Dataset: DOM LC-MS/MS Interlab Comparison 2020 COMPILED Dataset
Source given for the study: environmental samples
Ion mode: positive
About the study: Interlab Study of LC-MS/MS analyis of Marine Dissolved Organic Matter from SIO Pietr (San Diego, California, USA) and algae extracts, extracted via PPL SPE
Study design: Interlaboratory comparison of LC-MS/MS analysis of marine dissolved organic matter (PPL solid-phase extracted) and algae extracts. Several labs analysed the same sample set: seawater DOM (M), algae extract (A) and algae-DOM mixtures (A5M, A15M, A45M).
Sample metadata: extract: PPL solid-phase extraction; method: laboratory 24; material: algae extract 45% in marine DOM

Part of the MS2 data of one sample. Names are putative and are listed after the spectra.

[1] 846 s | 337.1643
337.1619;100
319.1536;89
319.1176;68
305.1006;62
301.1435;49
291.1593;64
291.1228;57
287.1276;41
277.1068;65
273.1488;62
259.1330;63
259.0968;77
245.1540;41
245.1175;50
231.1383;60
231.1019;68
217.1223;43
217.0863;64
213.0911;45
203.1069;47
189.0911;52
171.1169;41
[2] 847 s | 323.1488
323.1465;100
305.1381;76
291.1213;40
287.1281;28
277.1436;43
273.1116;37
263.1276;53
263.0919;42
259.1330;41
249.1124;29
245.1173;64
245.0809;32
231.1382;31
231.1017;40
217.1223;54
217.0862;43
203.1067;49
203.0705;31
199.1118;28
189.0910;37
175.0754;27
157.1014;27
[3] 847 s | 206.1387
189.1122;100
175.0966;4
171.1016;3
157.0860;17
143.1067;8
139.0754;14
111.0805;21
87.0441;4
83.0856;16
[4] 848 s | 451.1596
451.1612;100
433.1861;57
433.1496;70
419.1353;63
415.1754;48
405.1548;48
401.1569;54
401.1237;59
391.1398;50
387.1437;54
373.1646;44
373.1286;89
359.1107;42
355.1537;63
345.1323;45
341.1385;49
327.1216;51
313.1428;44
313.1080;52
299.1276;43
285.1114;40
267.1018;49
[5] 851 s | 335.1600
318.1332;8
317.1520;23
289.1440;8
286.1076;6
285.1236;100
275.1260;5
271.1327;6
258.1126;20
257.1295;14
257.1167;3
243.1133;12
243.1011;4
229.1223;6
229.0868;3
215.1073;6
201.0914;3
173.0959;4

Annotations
1 (337.1643): Unknown.
2 (323.1488): No annotation.
3 (206.1387): Ion C9H20NO4+, likely [M+NH4]+ of C9H16O4; structure open.
Chance of each structure for C9H16O4 [M+NH4]+: Suberic acid monomethyl ester, COC(=O)CCCCCCC(=O)O (0.13) | Azelaic acid, O=C(O)CCCCCCCC(=O)O (0.09) | not listed (0.78)
Annotated peaks: 189.1122: C9H17O4+ loss of NH3 | 175.0966: C8H15O4+ loss of CH5N | 157.0860: C8H13O3+ loss of CH7NO | 143.1067: C8H15O2+ loss of CH5NO2 | 139.0754: C8H11O2+ loss of CH9NO2 | 111.0805: C7H11O+ loss of C2H9NO3 | 83.0856: C6H11+ loss of C3H9NO4
4 (451.1596): Ion formula C22H27O10+; adduct and structure open.
Annotated peaks: 451.1612: precursor | 433.1496: C22H25O9+ loss of H2O | 405.1548: C21H25O8+ loss of CH2O2 | 401.1237: C21H21O8+ loss of CH6O2 | 391.1398: C20H23O8+ loss of C2H4O2 | 387.1437: C21H23O7+ loss of CH2O2 + H2O | 373.1646: C21H25O6+ loss of CH2O4 | 373.1286: C20H21O7+ loss of C2H6O3 | 355.1537: C21H23O5+ loss of CH4O5 | 341.1385: C20H21O5+ loss of C2H6O5 | 313.1428: C19H21O4+ loss of C3H6O6 | 313.1080: C18H17O5+ loss of C4H10O5 | 299.1276: C18H19O4+ loss of C4H8O6 | 285.1114: C17H17O4+ loss of C5H10O6 | 267.1018: C17H15O3+ loss of C5H12O7
5 (335.1600): Ion formula probably C17H23N2O5+.
Annotated peaks: 318.1332: C17H20NO5+ loss of NH3 | 286.1076: C16H16NO4+ loss of CH7NO | 285.1236: C16H17N2O3+ loss of CH6O2 | 258.1126: C15H16NO3+ loss of C2H7NO2 | 257.1295: C15H17N2O2+ loss of C2H6O3 | 243.1133: C14H15N2O2+ loss of C3H8O3 | 229.1223: C15H17O2+ loss of C2H6N2O3 | 215.1073: C14H15O2+ loss of C3H8N2O3 | 173.0959: C12H13O+ loss of C5H10N2O4
